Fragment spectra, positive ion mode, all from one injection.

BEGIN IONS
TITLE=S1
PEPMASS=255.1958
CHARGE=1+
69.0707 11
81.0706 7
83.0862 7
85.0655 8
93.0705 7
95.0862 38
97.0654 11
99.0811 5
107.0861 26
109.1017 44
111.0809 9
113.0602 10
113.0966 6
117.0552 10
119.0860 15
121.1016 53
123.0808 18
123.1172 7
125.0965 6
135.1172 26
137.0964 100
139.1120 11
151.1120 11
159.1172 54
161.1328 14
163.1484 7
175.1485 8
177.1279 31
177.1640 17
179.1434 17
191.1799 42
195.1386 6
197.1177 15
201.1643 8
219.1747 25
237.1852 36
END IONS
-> The ion is C15H27O3+. (p = 1.00). Elutes at 15.3 min.
Fragment ions: 69.0707 C5H9+; 81.0706 C6H9+; 83.0862 C6H11+; 85.0655 C5H9O+; 93.0705 C7H9+; 95.0862 C7H11+; 97.0654 C6H9O+; 99.0811 C6H11O+; 107.0861 C8H11+; 109.1017 C8H13+; 111.0809 C7H11O+; 113.0602 C6H9O2+; 113.0966 C7H13O+; 117.0552 C5H9O3+; 119.0860 C9H11+; 121.1016 C9H13+; 123.1172 C9H15+; 125.0965 C8H13O+; 135.1172 C10H15+; 137.0964 C9H13O+; 139.1120 C9H15O+; 151.1120 C10H15O+; 159.1172 C12H15+; 161.1328 C12H17+; 163.1484 C12H19+; 175.1485 C13H19+; 177.1279 C12H17O+; 177.1640 C13H21+; 179.1434 C12H19O+; 191.1799 C14H23+; 195.1386 C12H19O2+; 197.1177 C11H17O3+; 201.1643 C15H21+; 219.1747 C15H23O+; 237.1852 C15H25O2+

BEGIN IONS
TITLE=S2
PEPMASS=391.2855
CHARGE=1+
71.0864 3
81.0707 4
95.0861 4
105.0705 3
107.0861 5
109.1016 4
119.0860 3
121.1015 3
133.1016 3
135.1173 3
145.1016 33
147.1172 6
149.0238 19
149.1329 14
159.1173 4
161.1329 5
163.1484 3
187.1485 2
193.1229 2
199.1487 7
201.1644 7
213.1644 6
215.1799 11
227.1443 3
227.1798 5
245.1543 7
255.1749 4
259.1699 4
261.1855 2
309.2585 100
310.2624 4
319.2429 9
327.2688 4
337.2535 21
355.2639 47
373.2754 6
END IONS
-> C24H38O4, seen as [M+H]+. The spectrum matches 12-Ketolithocholic acid, CC(CCC(=O)O)C1CCC2C3CCC4CC(O)CCC4(C)C3CC(=O)C12C (MSI level 2). Elutes at 15.4 min.
Fragment ions: 81.0707 C6H9+; 95.0861 C7H11+; 105.0705 C8H9+; 107.0861 C8H11+; 109.1016 C8H13+; 119.0860 C9H11+; 121.1015 C9H13+; 133.1016 C10H13+; 135.1173 C10H15+; 145.1016 C11H13+; 147.1172 C11H15+; 149.1329 C11H17+; 159.1173 C12H15+; 161.1329 C12H17+; 163.1484 C12H19+; 187.1485 C14H19+; 199.1487 C15H19+; 201.1644 C15H21+; 213.1644 C16H21+; 215.1799 C16H23+; 227.1798 C17H23+; 245.1543 C16H21O2+; 259.1699 C17H23O2+; 309.2585 C23H33+; 319.2429 C24H31+; 327.2688 C23H35O+; 337.2535 C24H33O+; 355.2639 C24H35O2+; 373.2754 C24H37O3+

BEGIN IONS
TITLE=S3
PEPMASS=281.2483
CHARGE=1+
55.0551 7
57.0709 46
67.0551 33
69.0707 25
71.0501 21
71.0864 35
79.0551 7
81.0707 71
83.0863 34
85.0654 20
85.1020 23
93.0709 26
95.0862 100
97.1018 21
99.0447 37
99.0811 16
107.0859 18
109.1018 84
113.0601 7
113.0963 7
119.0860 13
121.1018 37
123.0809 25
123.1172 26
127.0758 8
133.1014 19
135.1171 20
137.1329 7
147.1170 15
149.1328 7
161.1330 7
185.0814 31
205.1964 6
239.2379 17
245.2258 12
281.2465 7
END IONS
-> The ion is C18H33O2+. (p = 1.00). Elutes at 15.4 min.
Fragment ions: 55.0551 C4H7+; 57.0709 C4H9+; 67.0551 C5H7+; 69.0707 C5H9+; 71.0501 C4H7O+; 71.0864 C5H11+; 79.0551 C6H7+; 81.0707 C6H9+; 83.0863 C6H11+; 85.0654 C5H9O+; 85.1020 C6H13+; 93.0709 C7H9+; 95.0862 C7H11+; 97.1018 C7H13+; 99.0447 C5H7O2+; 99.0811 C6H11O+; 107.0859 C8H11+; 109.1018 C8H13+; 113.0601 C6H9O2+; 113.0963 C7H13O+; 119.0860 C9H11+; 121.1018 C9H13+; 123.1172 C9H15+; 127.0758 C7H11O2+; 133.1014 C10H13+; 135.1171 C10H15+; 137.1329 C10H17+; 147.1170 C11H15+; 149.1328 C11H17+; 205.1964 C15H25+; 239.2379 C16H31O+; 281.2465 precursor
Candidates for C18H32O2 [M+H]+, with the chance of each: octadec-9-ene-2,5-dione, CCCCCCCCC=CCCCC(=O)CCC(C)=O: 6%; something else: 94%

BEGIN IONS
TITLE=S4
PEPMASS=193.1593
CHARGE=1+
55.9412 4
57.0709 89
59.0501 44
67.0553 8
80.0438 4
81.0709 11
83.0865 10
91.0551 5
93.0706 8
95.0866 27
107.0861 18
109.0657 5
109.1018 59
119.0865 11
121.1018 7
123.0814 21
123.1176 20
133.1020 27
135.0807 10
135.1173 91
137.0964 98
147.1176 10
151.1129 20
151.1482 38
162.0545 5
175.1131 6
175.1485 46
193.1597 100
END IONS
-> Ion C13H21O+, likely [M+H]+ of C13H20O; structure open. (p = 0.77). Elutes at 15.4 min.
Fragment ions: 57.0709 C4H9+; 59.0501 C3H7O+; 67.0553 C5H7+; 81.0709 C6H9+; 83.0865 C6H11+; 91.0551 C7H7+; 93.0706 C7H9+; 95.0866 C7H11+; 107.0861 C8H11+; 109.0657 C7H9O+; 109.1018 C8H13+; 119.0865 C9H11+; 121.1018 C9H13+; 123.1176 C9H15+; 133.1020 C10H13+; 135.0807 C9H11O+; 135.1173 C10H15+; 137.0964 C9H13O+; 147.1176 C11H15+; 151.1129 C10H15O+; 151.1482 C11H19+; 175.1485 C13H19+; 193.1597 precursor
Candidates for C13H20O [M+H]+, with the chance of each: beta-ionone, CC(=O)C=CC1=C(C)CCCC1(C)C: 29%; 2-methyl-3-(2,6,6-trimethylcyclohex-2-en-1-yl)prop-2-enal, CC(C=O)=CC1C(C)=CCCC1(C)C: 4%; 3a,6-dimethyl-6a-propan-2-yl-3,4-dihydro-1H-pentalen-2-one, CC1=CCC2(C)CC(=O)CC12C(C)C: 4%; CC(C)=C1CCC2(C)CC(=O)CC12C: 3%; something else: 60%

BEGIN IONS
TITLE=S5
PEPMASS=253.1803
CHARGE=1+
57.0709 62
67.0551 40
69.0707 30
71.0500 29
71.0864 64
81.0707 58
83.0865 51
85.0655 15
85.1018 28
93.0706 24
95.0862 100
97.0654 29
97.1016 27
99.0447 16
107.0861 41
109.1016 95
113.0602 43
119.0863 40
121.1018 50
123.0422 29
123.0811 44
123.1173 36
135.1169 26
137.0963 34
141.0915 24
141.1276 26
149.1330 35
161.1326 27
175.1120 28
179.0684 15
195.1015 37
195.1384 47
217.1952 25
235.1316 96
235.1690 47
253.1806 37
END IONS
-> The ion is C15H25O3+. (p = 0.99). Elutes at 15.5 min.
Fragment ions: 57.0709 C4H9+; 67.0551 C5H7+; 69.0707 C5H9+; 71.0500 C4H7O+; 71.0864 C5H11+; 81.0707 C6H9+; 83.0865 C6H11+; 85.0655 C5H9O+; 85.1018 C6H13+; 93.0706 C7H9+; 95.0862 C7H11+; 97.0654 C6H9O+; 97.1016 C7H13+; 99.0447 C5H7O2+; 107.0861 C8H11+; 109.1016 C8H13+; 113.0602 C6H9O2+; 119.0863 C9H11+; 121.1018 C9H13+; 123.1173 C9H15+; 135.1169 C10H15+; 137.0963 C9H13O+; 141.0915 C8H13O2+; 141.1276 C9H17O+; 149.1330 C11H17+; 161.1326 C12H17+; 175.1120 C12H15O+; 195.1384 C12H19O2+; 253.1806 precursor
Candidates for C15H24O3 [M+H]+, with the chance of each: CCCCCCCCC(=O)OC=CC=C(C)C=O (in silico): 8%; something else: 92%

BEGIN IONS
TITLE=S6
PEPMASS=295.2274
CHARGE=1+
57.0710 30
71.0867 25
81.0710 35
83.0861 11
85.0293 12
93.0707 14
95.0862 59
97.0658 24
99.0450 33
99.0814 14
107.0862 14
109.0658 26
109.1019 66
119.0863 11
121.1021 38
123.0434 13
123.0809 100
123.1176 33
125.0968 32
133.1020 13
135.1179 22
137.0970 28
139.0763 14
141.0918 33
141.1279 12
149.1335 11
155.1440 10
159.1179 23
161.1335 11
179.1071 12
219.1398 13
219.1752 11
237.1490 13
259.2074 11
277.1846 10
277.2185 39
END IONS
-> The ion is C18H31O3+. (p = 1.00). Elutes at 15.5 min.
Fragment ions: 57.0710 C4H9+; 71.0867 C5H11+; 81.0710 C6H9+; 83.0861 C6H11+; 85.0293 C4H5O2+; 93.0707 C7H9+; 95.0862 C7H11+; 97.0658 C6H9O+; 99.0450 C5H7O2+; 99.0814 C6H11O+; 107.0862 C8H11+; 109.0658 C7H9O+; 109.1019 C8H13+; 119.0863 C9H11+; 121.1021 C9H13+; 123.1176 C9H15+; 125.0968 C8H13O+; 133.1020 C10H13+; 135.1179 C10H15+; 137.0970 C9H13O+; 139.0763 C8H11O2+; 141.0918 C8H13O2+; 141.1279 C9H17O+; 149.1335 C11H17+; 155.1440 C10H19O+; 159.1179 C12H15+; 161.1335 C12H17+; 179.1071 C11H15O2+; 219.1752 C15H23O+; 237.1490 C14H21O3+; 259.2074 C18H27O+; 277.2185 C18H29O2+

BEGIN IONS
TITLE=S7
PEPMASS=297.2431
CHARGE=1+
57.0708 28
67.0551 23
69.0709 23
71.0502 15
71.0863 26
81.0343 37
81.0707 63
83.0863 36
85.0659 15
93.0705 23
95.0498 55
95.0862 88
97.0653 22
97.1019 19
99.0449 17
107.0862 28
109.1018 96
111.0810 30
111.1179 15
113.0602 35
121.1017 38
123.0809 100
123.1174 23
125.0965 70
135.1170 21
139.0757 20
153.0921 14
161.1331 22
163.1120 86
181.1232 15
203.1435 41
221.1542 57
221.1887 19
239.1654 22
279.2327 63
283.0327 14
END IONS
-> Ion C18H33O3+, likely [M+H]+ of C18H32O3; structure open. (p = 0.75). Elutes at 15.6 min.
Fragment ions: 57.0708 C4H9+; 67.0551 C5H7+; 69.0709 C5H9+; 71.0502 C4H7O+; 71.0863 C5H11+; 81.0343 C5H5O+; 81.0707 C6H9+; 83.0863 C6H11+; 85.0659 C5H9O+; 93.0705 C7H9+; 95.0498 C6H7O+; 95.0862 C7H11+; 97.0653 C6H9O+; 97.1019 C7H13+; 99.0449 C5H7O2+; 107.0862 C8H11+; 109.1018 C8H13+; 111.0810 C7H11O+; 111.1179 C8H15+; 113.0602 C6H9O2+; 121.1017 C9H13+; 123.1174 C9H15+; 125.0965 C8H13O+; 135.1170 C10H15+; 139.0757 C8H11O2+; 153.0921 C9H13O2+; 161.1331 C12H17+; 163.1120 C11H15O+; 181.1232 C11H17O2+; 239.1654 C14H23O3+; 279.2327 C18H31O2+

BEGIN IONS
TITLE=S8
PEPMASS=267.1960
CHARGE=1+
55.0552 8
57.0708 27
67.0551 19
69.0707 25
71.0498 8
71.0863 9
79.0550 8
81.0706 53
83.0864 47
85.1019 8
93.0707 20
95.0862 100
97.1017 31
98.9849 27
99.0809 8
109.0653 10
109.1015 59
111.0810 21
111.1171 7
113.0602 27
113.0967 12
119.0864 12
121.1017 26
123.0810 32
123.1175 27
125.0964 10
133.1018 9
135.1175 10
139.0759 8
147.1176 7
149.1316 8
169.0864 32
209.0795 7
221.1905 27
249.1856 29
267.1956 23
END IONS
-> Level 3: related to FA 18:2;O, with -C2H6 (-30.0470 Da). Ion C16H27O3+, neutral C16H26O3. The scaffold is a hypothesis. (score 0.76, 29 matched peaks). Elutes at 15.6 min.
Fragment ions: 55.0552 C4H7+; 57.0708 C4H9+; 67.0551 C5H7+; 69.0707 C5H9+; 71.0498 C4H7O+; 71.0863 C5H11+; 79.0550 C6H7+; 81.0706 C6H9+; 83.0864 C6H11+; 85.1019 C6H13+; 93.0707 C7H9+; 95.0862 C7H11+; 97.1017 C7H13+; 99.0809 C6H11O+; 109.0653 C7H9O+; 109.1015 C8H13+; 111.0810 C7H11O+; 111.1171 C8H15+; 119.0864 C9H11+; 121.1017 C9H13+; 123.1175 C9H15+; 125.0964 C8H13O+; 133.1018 C10H13+; 135.1175 C10H15+; 147.1176 C11H15+; 249.1856 C16H25O2+; 267.1956 precursor

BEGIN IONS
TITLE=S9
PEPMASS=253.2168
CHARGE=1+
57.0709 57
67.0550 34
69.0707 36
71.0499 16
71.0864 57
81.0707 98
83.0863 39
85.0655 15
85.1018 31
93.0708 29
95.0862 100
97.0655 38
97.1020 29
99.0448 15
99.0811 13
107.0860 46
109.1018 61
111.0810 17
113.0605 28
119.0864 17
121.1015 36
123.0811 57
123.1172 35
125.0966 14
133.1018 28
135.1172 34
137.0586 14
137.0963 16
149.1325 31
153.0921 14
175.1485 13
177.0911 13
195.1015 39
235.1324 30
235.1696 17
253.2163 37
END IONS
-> The ion is C16H29O2+. (p = 1.00). Elutes at 15.6 min.
Fragment ions: 57.0709 C4H9+; 67.0550 C5H7+; 69.0707 C5H9+; 71.0499 C4H7O+; 71.0864 C5H11+; 81.0707 C6H9+; 83.0863 C6H11+; 85.0655 C5H9O+; 85.1018 C6H13+; 93.0708 C7H9+; 95.0862 C7H11+; 97.0655 C6H9O+; 97.1020 C7H13+; 99.0448 C5H7O2+; 99.0811 C6H11O+; 107.0860 C8H11+; 109.1018 C8H13+; 111.0810 C7H11O+; 113.0605 C6H9O2+; 119.0864 C9H11+; 121.1015 C9H13+; 123.1172 C9H15+; 125.0966 C8H13O+; 133.1018 C10H13+; 135.1172 C10H15+; 137.0963 C9H13O+; 149.1325 C11H17+; 153.0921 C9H13O2+; 175.1485 C13H19+; 253.2163 precursor

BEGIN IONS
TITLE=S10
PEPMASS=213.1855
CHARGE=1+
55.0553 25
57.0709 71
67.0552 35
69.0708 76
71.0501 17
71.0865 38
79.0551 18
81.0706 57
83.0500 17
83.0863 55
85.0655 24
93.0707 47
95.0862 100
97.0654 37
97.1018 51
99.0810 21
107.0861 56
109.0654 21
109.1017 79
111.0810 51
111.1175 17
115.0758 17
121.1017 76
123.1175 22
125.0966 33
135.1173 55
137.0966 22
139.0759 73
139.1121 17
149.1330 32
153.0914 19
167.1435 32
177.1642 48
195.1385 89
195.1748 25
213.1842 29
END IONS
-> Ion C13H25O2+, likely [M+H]+ of C13H24O2; structure open. (p = 0.96). Elutes at 15.7 min.
Fragment ions: 55.0553 C4H7+; 57.0709 C4H9+; 67.0552 C5H7+; 69.0708 C5H9+; 71.0501 C4H7O+; 71.0865 C5H11+; 79.0551 C6H7+; 81.0706 C6H9+; 83.0500 C5H7O+; 83.0863 C6H11+; 85.0655 C5H9O+; 93.0707 C7H9+; 95.0862 C7H11+; 97.0654 C6H9O+; 97.1018 C7H13+; 99.0810 C6H11O+; 107.0861 C8H11+; 109.0654 C7H9O+; 109.1017 C8H13+; 111.0810 C7H11O+; 111.1175 C8H15+; 115.0758 C6H11O2+; 123.1175 C9H15+; 125.0966 C8H13O+; 135.1173 C10H15+; 139.1121 C9H15O+; 149.1330 C11H17+; 167.1435 C11H19O+; 177.1642 C13H21+; 195.1748 C13H23O+; 213.1842 precursor

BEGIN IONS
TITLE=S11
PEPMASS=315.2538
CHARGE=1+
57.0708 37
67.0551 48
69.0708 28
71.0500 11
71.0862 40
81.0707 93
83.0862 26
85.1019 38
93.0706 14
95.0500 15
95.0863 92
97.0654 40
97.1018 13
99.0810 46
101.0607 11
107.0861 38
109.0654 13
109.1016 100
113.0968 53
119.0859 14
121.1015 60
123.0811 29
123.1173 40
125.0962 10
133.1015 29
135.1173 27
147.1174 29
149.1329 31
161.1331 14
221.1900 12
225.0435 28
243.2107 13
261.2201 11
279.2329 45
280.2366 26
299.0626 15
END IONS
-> Ion C18H35O4+, likely [M+H]+ of C18H34O4; structure open. (p = 0.78). Elutes at 15.7 min.
Fragment ions: 57.0708 C4H9+; 67.0551 C5H7+; 69.0708 C5H9+; 71.0500 C4H7O+; 71.0862 C5H11+; 81.0707 C6H9+; 83.0862 C6H11+; 85.1019 C6H13+; 93.0706 C7H9+; 95.0500 C6H7O+; 95.0863 C7H11+; 97.0654 C6H9O+; 97.1018 C7H13+; 99.0810 C6H11O+; 101.0607 C5H9O2+; 107.0861 C8H11+; 109.0654 C7H9O+; 109.1016 C8H13+; 113.0968 C7H13O+; 119.0859 C9H11+; 121.1015 C9H13+; 123.1173 C9H15+; 125.0962 C8H13O+; 133.1015 C10H13+; 135.1173 C10H15+; 147.1174 C11H15+; 149.1329 C11H17+; 161.1331 C12H17+; 279.2329 C18H31O2+

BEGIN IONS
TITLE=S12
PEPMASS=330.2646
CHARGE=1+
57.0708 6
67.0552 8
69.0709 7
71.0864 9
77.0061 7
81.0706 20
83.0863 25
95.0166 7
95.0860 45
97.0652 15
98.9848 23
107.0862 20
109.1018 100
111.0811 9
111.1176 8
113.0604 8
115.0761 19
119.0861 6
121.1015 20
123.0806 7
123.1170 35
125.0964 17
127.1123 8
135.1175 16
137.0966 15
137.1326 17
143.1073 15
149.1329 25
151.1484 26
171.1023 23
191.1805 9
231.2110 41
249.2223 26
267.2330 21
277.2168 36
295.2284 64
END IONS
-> Ion C18H36NO4+, likely [M+NH4]+ of C18H32O4; structure open. (p = 0.96). Elutes at 15.7 min.
Fragment ions: 57.0708 C4H9+; 67.0552 C5H7+; 69.0709 C5H9+; 71.0864 C5H11+; 81.0706 C6H9+; 83.0863 C6H11+; 95.0860 C7H11+; 97.0652 C6H9O+; 107.0862 C8H11+; 109.1018 C8H13+; 111.0811 C7H11O+; 111.1176 C8H15+; 113.0604 C6H9O2+; 115.0761 C6H11O2+; 119.0861 C9H11+; 121.1015 C9H13+; 123.1170 C9H15+; 125.0964 C8H13O+; 127.1123 C8H15O+; 135.1175 C10H15+; 137.0966 C9H13O+; 137.1326 C10H17+; 143.1073 C8H15O2+; 149.1329 C11H17+; 151.1484 C11H19+; 171.1023 C9H15O3+; 231.2110 C17H27+; 249.2223 C17H29O+; 267.2330 C17H31O2+; 277.2168 C18H29O2+; 295.2284 C18H31O3+

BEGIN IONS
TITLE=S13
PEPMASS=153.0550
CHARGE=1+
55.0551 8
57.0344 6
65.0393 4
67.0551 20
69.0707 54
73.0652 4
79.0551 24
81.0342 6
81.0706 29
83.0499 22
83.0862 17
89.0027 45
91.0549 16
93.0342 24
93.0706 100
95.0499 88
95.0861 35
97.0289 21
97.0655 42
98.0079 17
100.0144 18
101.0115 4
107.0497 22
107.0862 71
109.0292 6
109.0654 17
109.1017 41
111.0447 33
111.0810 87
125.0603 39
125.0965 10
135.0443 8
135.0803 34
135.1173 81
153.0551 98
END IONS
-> The ion is C8H9O3+. (p = 1.00). Elutes at 16.0 min.
Fragment ions: 55.0551 C4H7+; 57.0344 C3H5O+; 67.0551 C5H7+; 69.0707 C5H9+; 79.0551 C6H7+; 81.0342 C5H5O+; 81.0706 C6H9+; 83.0499 C5H7O+; 91.0549 C7H7+; 93.0342 C6H5O+; 95.0499 C6H7O+; 97.0289 C5H5O2+; 97.0655 C6H9O+; 107.0497 C7H7O+; 109.0292 C6H5O2+; 109.0654 C7H9O+; 111.0447 C6H7O2+; 125.0603 C7H9O2+; 135.0443 C8H7O2+; 153.0551 precursor

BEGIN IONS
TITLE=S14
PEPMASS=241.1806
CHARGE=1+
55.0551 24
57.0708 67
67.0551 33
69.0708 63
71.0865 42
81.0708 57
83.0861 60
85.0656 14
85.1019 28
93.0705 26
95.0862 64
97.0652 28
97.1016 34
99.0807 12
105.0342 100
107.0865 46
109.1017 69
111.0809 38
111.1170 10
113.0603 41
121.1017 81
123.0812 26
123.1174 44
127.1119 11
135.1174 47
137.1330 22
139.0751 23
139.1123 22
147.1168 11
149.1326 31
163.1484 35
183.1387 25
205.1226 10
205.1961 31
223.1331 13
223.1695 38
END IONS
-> Ion C14H25O3+, likely [M+H]+ of C14H24O3; structure open. (p = 0.85). Elutes at 16.0 min.
Fragment ions: 55.0551 C4H7+; 57.0708 C4H9+; 67.0551 C5H7+; 69.0708 C5H9+; 71.0865 C5H11+; 81.0708 C6H9+; 83.0861 C6H11+; 85.0656 C5H9O+; 85.1019 C6H13+; 93.0705 C7H9+; 95.0862 C7H11+; 97.0652 C6H9O+; 97.1016 C7H13+; 99.0807 C6H11O+; 105.0342 C7H5O+; 107.0865 C8H11+; 109.1017 C8H13+; 111.0809 C7H11O+; 111.1170 C8H15+; 113.0603 C6H9O2+; 121.1017 C9H13+; 123.1174 C9H15+; 127.1119 C8H15O+; 135.1174 C10H15+; 137.1330 C10H17+; 139.1123 C9H15O+; 147.1168 C11H15+; 149.1326 C11H17+; 163.1484 C12H19+; 183.1387 C11H19O2+; 223.1695 C14H23O2+

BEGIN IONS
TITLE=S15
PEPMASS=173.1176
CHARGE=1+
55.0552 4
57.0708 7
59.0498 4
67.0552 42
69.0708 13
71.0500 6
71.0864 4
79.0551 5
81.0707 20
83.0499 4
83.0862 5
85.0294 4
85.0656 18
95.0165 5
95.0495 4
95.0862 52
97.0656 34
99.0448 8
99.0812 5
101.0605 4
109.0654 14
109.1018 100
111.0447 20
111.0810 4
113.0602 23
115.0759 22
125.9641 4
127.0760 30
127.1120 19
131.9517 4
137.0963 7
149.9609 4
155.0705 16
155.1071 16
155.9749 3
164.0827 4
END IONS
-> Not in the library, but it fragments like FA 9:2 offset by +18.0106 = +H2O. That gives C9H17O3+. The formula is firmer than the structure. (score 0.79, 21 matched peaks). Elutes at 16.0 min.
Fragment ions: 55.0552 C4H7+; 57.0708 C4H9+; 59.0498 C3H7O+; 67.0552 C5H7+; 69.0708 C5H9+; 71.0500 C4H7O+; 79.0551 C6H7+; 81.0707 C6H9+; 83.0862 C6H11+; 85.0656 C5H9O+; 95.0495 C6H7O+; 95.0862 C7H11+; 97.0656 C6H9O+; 99.0448 C5H7O2+; 99.0812 C6H11O+; 109.0654 C7H9O+; 109.1018 C8H13+; 111.0810 C7H11O+; 113.0602 C6H9O2+; 115.0759 C6H11O2+; 127.0760 C7H11O2+; 127.1120 C8H15O+; 137.0963 C9H13O+; 155.1071 C9H15O2+

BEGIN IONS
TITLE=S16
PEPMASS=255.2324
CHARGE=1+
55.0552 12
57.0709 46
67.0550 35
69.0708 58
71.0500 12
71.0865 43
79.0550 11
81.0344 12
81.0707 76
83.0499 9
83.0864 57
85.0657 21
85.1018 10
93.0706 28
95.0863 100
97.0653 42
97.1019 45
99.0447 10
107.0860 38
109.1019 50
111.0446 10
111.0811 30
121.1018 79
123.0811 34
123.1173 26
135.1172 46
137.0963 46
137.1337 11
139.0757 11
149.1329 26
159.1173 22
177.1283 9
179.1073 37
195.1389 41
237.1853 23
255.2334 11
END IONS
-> The ion is C16H31O2+. (p = 1.00). Elutes at 16.2 min.
Fragment ions: 55.0552 C4H7+; 57.0709 C4H9+; 67.0550 C5H7+; 69.0708 C5H9+; 71.0500 C4H7O+; 71.0865 C5H11+; 79.0550 C6H7+; 81.0344 C5H5O+; 81.0707 C6H9+; 83.0499 C5H7O+; 83.0864 C6H11+; 85.0657 C5H9O+; 85.1018 C6H13+; 93.0706 C7H9+; 95.0863 C7H11+; 97.0653 C6H9O+; 97.1019 C7H13+; 99.0447 C5H7O2+; 107.0860 C8H11+; 109.1019 C8H13+; 111.0811 C7H11O+; 121.1018 C9H13+; 123.1173 C9H15+; 135.1172 C10H15+; 137.0963 C9H13O+; 137.1337 C10H17+; 255.2334 precursor

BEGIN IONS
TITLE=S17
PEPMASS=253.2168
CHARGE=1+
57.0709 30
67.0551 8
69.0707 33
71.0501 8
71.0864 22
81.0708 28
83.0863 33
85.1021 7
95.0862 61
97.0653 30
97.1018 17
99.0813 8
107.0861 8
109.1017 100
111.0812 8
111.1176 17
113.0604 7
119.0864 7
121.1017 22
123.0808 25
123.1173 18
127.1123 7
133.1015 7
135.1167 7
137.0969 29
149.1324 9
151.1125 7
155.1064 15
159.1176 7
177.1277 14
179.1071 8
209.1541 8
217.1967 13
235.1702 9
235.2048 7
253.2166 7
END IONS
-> The ion is C16H29O2+. (p = 1.00). Elutes at 16.4 min.
Fragment ions: 57.0709 C4H9+; 67.0551 C5H7+; 69.0707 C5H9+; 71.0501 C4H7O+; 71.0864 C5H11+; 81.0708 C6H9+; 83.0863 C6H11+; 85.1021 C6H13+; 95.0862 C7H11+; 97.0653 C6H9O+; 97.1018 C7H13+; 99.0813 C6H11O+; 107.0861 C8H11+; 109.1017 C8H13+; 111.0812 C7H11O+; 111.1176 C8H15+; 113.0604 C6H9O2+; 119.0864 C9H11+; 121.1017 C9H13+; 123.1173 C9H15+; 127.1123 C8H15O+; 133.1015 C10H13+; 135.1167 C10H15+; 137.0969 C9H13O+; 151.1125 C10H15O+; 209.1541 C13H21O2+; 217.1967 C16H25+; 253.2166 precursor

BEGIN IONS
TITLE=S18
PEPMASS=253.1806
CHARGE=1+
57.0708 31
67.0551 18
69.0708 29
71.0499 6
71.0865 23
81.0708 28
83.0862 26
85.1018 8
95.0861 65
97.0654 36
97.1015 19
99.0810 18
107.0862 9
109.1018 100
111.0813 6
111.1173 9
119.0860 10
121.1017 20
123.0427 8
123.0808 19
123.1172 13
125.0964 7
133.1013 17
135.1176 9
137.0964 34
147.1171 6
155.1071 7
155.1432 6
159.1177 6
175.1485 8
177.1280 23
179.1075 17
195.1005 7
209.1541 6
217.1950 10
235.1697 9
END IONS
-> Ion C15H25O3+, likely [M+H]+ of C15H24O3; structure open. (p = 0.70). Elutes at 16.5 min.
Fragment ions: 57.0708 C4H9+; 67.0551 C5H7+; 69.0708 C5H9+; 71.0499 C4H7O+; 71.0865 C5H11+; 81.0708 C6H9+; 83.0862 C6H11+; 85.1018 C6H13+; 95.0861 C7H11+; 97.0654 C6H9O+; 97.1015 C7H13+; 99.0810 C6H11O+; 107.0862 C8H11+; 109.1018 C8H13+; 111.0813 C7H11O+; 111.1173 C8H15+; 119.0860 C9H11+; 121.1017 C9H13+; 123.1172 C9H15+; 125.0964 C8H13O+; 133.1013 C10H13+; 135.1176 C10H15+; 137.0964 C9H13O+; 147.1171 C11H15+; 155.1071 C9H15O2+; 155.1432 C10H19O+; 159.1177 C12H15+; 175.1485 C13H19+; 177.1280 C12H17O+; 179.1075 C11H15O2+; 209.1541 C13H21O2+; 235.1697 C15H23O2+

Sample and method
Source given for the study: C57BL/6
Acquired on: Q-Exactive
Study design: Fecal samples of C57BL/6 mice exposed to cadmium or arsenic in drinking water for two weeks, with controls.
Method: nanoLC Q-Exactive positive DDA
Dataset: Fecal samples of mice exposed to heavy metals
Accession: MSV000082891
